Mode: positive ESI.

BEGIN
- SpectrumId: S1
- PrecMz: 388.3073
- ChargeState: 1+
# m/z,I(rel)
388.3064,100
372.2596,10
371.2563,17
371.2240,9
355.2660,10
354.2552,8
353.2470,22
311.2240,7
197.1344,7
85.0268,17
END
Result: Level 3: CAR 14:0;O | C21H41NO5 | [M+H]+. Retention time: 5.5 min.

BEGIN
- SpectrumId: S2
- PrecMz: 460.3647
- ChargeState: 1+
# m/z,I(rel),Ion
460.3644,100,C25H50NO6+ (precursor)
458.3478,4,
458.2661,4,
440.2926,3,
423.2729,3,
280.1763,3,C12H26NO6+ loss of C13H24
144.1008,3,C7H14NO2+
122.0262,4,
121.1002,4,C9H13+
85.0274,11,C4H5O2+
END
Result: [M+H]+ of CAR 18:0;O2, C25H49NO6 (rule-based lipid annotation). Retention time: 5.6 min.

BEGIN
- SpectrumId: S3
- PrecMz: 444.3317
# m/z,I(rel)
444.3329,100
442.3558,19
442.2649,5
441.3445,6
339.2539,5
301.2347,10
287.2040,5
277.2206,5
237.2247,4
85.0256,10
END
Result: Unknown. Retention time: 6.1 min.

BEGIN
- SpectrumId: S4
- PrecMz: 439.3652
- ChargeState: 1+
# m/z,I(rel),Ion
439.3640,100,C24H47N4O3+ (precursor)
422.3401,7,
381.3221,2,
380.3175,6,
175.1188,7,C6H15N4O2+
158.0923,11,C6H12N3O2+
133.0976,1,C5H13N2O2+
116.0693,3,
115.0856,2,C5H11N2O+
114.1026,1,C5H12N3+
END
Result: Ion C24H47N4O3+, likely [M+H]+ of C24H46N4O3; structure open. Retention time: 7.5 min.

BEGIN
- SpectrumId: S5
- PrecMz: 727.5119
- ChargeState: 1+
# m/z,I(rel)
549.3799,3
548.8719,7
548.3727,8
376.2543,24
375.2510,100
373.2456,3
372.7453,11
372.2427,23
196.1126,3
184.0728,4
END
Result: Ion formula C42H72NaO8+; adduct and structure open. Retention time: 8.6 min.

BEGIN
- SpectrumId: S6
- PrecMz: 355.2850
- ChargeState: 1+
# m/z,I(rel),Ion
355.2875,15,C21H39O4+ (precursor)
337.2744,56,C21H37O3+ loss of H2O
264.2404,23,
263.2374,100,C18H31O+ loss of C3H8O3
245.2265,55,C18H29+ loss of C3H10O4
133.1003,16,C10H13+
123.1166,20,C9H15+
109.0999,16,
95.0835,25,
81.0676,26,
END
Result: Ion formula C21H39O4+; adduct and structure open. Retention time: 9.0 min.

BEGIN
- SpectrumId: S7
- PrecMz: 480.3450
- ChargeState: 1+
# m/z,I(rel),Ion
480.3458,100,C24H51NO6P+ (precursor)
462.3371,12,
406.3067,7,C21H45NO4P+ loss of C3H6O2
326.3451,8,
309.3402,10,
308.3314,43,C21H42N+ loss of C3H9O6P
221.1533,3,C14H21O2+
155.0095,8,C3H8O5P+
124.0375,27,
123.0542,3,
END
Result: Ion formula C24H51NO6P+; adduct and structure open. Retention time: 9.2 min.

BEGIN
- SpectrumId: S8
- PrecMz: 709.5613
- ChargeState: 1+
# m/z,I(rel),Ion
356.2866,10,
355.2837,38,C21H39O4+
338.2768,7,
337.2736,35,C21H37O3+
264.2417,21,
263.2373,100,C18H31O+
246.2313,6,
245.2269,34,C18H29+
163.1469,5,C12H19+
123.1168,5,C9H15+
END
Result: Ion formula C42H77O8+; adduct and structure open. Retention time: 9.2 min.

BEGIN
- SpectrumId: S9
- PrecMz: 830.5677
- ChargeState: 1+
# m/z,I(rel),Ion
830.5675,100,C46H82NNaO8P+ (precursor)
828.5529,13,
773.4991,6,
772.5027,8,C43H74NaO8P+•
771.4951,27,C43H73NaO8P+ loss of C3H9N
648.5017,11,
647.5016,35,
625.5211,7,
184.0739,30,
146.9810,21,C2H5NaO4P+
END
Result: Lipid PC 38:5 (C46H82NO8P, [M+Na]+); chains and positions are not fixed. Retention time: 10.3 min.

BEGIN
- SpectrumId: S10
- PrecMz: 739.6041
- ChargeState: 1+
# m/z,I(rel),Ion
383.3091,4,
382.3013,23,
381.2985,100,
380.2839,4,
379.2819,21,
184.0736,13,C9H12O4+•
END
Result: Ion formula C42H84NaO8+; adduct and structure open. Likely class: Glycerolipids. Retention time: 10.5 min.

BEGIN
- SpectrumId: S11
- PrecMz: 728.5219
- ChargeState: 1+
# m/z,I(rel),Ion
728.5184,14,C40H75NO8P+ (precursor)
726.5482,2,
669.4464,3,
545.4535,2,
185.0776,3,
184.0736,100,C5H15NO4P+
146.9823,5,
124.9990,5,C2H6O4P+
END
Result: Lipid PC 32:3 (C40H74NO8P, [M+H]+); chains and positions are not fixed. Retention time: 10.8 min.

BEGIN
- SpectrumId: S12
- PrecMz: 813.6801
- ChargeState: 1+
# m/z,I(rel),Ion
813.6816,9,C47H94N2O6P+ (precursor)
811.5989,8,
810.5944,25,
809.5868,18,
552.5329,3,
186.0777,5,
185.0777,13,
184.0732,100,C5H15NO4P+
146.9814,2,
124.9986,4,
END
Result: Ion C47H94N2O6P+, likely [M+H]+ of C47H93N2O6P; structure open. Likely class: Sphingolipids. Retention time: 11.1 min.

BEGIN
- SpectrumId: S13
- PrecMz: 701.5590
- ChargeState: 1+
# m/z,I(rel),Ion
701.5585,25,C39H78N2O6P+ (precursor)
185.0769,5,
184.0737,100,C5H15NO4P+
124.9984,4,C4HN2O3+
END
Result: Ion C39H78N2O6P+, likely [M+H]+ of C39H77N2O6P; structure open. Retention time: 11.6 min.

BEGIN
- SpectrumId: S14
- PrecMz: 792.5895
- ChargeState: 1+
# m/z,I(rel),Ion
792.5905,14,C46H83NO7P+ (precursor)
790.6322,2,
790.5383,4,
789.6214,4,
788.6125,6,
186.0822,2,
185.0766,6,
184.0734,100,C5H15NO4P+
124.9995,2,
END
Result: [M+H]+ of PC O-38:6, C46H82NO7P (rule-based lipid annotation). Retention time: 12.0 min.

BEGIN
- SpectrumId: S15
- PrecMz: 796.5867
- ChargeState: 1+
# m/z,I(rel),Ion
796.5847,17,C45H83NO8P+ (precursor)
794.5934,4,
793.5947,6,
792.5909,7,
653.5509,2,
185.0773,7,
184.0733,100,C5H15NO4P+
124.9998,5,C2H6O4P+
END
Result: Ion formula C45H83NO8P+; adduct and structure open. Retention time: 12.1 min.

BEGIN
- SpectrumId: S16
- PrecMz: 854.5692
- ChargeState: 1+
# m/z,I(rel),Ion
854.5713,36,C50H81NO8P+ (precursor)
185.0777,7,
184.0733,100,C5H15NO4P+
124.9993,4,C2H6O4P+
END
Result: Lipid: PC 42:10 (C50H80NO8P, [M+H]+). Retention time: 12.3 min.

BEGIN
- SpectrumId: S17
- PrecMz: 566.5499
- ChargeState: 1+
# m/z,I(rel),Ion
550.5524,4,
549.5448,29,
548.5407,61,C36H70NO2+ loss of H2O
292.3010,5,
284.2948,3,C18H38NO+
283.2820,4,
282.2821,21,
265.2726,19,
264.2693,100,C18H34N+
252.2695,11,
END
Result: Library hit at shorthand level: Cer 18:1;O2/18:0 | C36H71NO3 | [M+H]+. Retention time: 12.3 min.

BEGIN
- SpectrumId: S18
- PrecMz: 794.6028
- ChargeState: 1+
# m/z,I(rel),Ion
794.6063,27,C46H85NO7P+ (precursor)
792.5935,3,
791.5705,2,
185.0764,4,
184.0736,100,C5H15NO4P+
124.9989,5,C2H6O4P+
86.0957,3,
END
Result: [M+H]+ of PC O-38:5, C46H84NO7P (rule-based lipid annotation). Retention time: 12.3 min.

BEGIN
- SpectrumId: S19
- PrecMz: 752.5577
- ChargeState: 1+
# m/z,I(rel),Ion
752.5595,100,C43H79NO7P+ (precursor)
611.5452,36,
392.2939,40,C27H38NO+
389.3046,31,C25H41O3+
364.2598,11,C18H39NO4P+
362.2798,25,
361.2745,83,C23H37O3+
294.3152,11,C20H40N+
185.0766,10,
184.0739,75,C5H15NO4P+
END
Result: Ion formula C43H79NO7P+; adduct and structure open. Retention time: 12.3 min.

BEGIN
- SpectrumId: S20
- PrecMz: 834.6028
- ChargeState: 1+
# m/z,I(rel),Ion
834.6006,39,C48H85NO8P+ (precursor)
671.6379,3,
670.6334,6,
653.6213,2,
652.6324,4,
185.0748,8,
184.0730,100,C5H15NO4P+
124.9996,4,C2H6O4P+
END
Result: PC 40:6, C48H84NO8P, [M+H]+; phosphatidylcholine by its class-specific fragments. Retention time: 12.4 min.

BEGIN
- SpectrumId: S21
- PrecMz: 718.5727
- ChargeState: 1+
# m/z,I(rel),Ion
718.5778,26,C40H81NO7P+ (precursor)
716.5644,2,
715.5463,4,
698.5425,2,
578.5127,2,
577.5195,4,
264.2667,5,C18H34N+
185.0765,5,
184.0736,100,C5H15NO4P+
124.9996,4,C2H6O4P+
END
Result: ether phosphatidylcholine; PC O-32:1; C40H80NO7P; [M+H]+. Retention time: 12.5 min.

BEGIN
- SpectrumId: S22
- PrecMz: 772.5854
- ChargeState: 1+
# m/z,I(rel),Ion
772.5833,21,C43H83NO8P+ (precursor)
770.6072,6,
769.5854,9,
768.5859,8,
629.5510,3,
185.0748,6,
184.0733,100,C5H15NO4P+
124.9994,4,C2H6O4P+
END
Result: Ion formula C43H83NO8P+; adduct and structure open. Likely class: Glycerophospholipids. Retention time: 12.7 min.

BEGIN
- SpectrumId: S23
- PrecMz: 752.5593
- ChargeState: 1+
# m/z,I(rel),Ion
752.5551,40,C43H79NO7P+ (precursor)
697.4829,25,
611.5336,14,
573.4859,14,C37H65O4+ loss of C6H14NO3P
484.2789,14,C25H43NO6P+
392.2901,20,C20H43NO4P+
362.2808,21,C19H41NO3P+
361.2735,36,C23H37O3+
184.0726,100,C5H15NO4P+
146.9812,31,
END
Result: Ion formula C43H79NO7P+; adduct and structure open. Retention time: 12.9 min.

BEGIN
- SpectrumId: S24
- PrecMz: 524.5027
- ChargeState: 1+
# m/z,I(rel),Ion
522.5946,29,
522.4914,40,
521.4981,25,
507.4950,67,
506.4964,100,
265.2745,37,
264.2677,74,C18H34N+
251.2547,29,
250.2518,99,C17H32N+
238.2541,33,
END
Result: ceramide; Cer 33:1;O2; C33H65NO3; [M+H]+. Retention time: 13.5 min.

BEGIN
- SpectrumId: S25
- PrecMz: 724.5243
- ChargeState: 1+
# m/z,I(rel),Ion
724.5286,100,C41H75NO7P+ (precursor)
583.4984,41,
542.4938,15,C36H64NO2+ loss of C5H11O5P
484.2849,13,
365.2708,11,C25H35NO+•
364.2582,58,C22H36O4+•
362.2825,25,
361.2760,80,C26H35N+•
339.2776,11,
279.2722,12,
END
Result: Ion C41H75NO7P+, likely [M+H]+ of C41H74NO7P; structure open. Retention time: 13.7 min.

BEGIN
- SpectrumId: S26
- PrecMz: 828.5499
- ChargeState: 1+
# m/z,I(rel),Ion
828.5453,100,C46H80NNaO8P+ (precursor)
773.5033,12,
770.4730,12,
769.4721,31,
649.5121,9,
646.4845,13,
645.4840,39,
623.5040,10,C41H67O4+
184.0710,16,
146.9805,32,C2H5NaO4P+
END
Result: Ion formula C46H80NNaO8P+; adduct and structure open. Retention time: 14.6 min.

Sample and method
Source: Mus musculus
Mass spectrometer: maXis
Preparation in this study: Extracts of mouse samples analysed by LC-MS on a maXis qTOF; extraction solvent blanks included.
Genotype: Iga knockout
Model: MUP-uPA
Study: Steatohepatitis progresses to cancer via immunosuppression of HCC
Keywords: HCC, NAFLD, NASH
MassIVE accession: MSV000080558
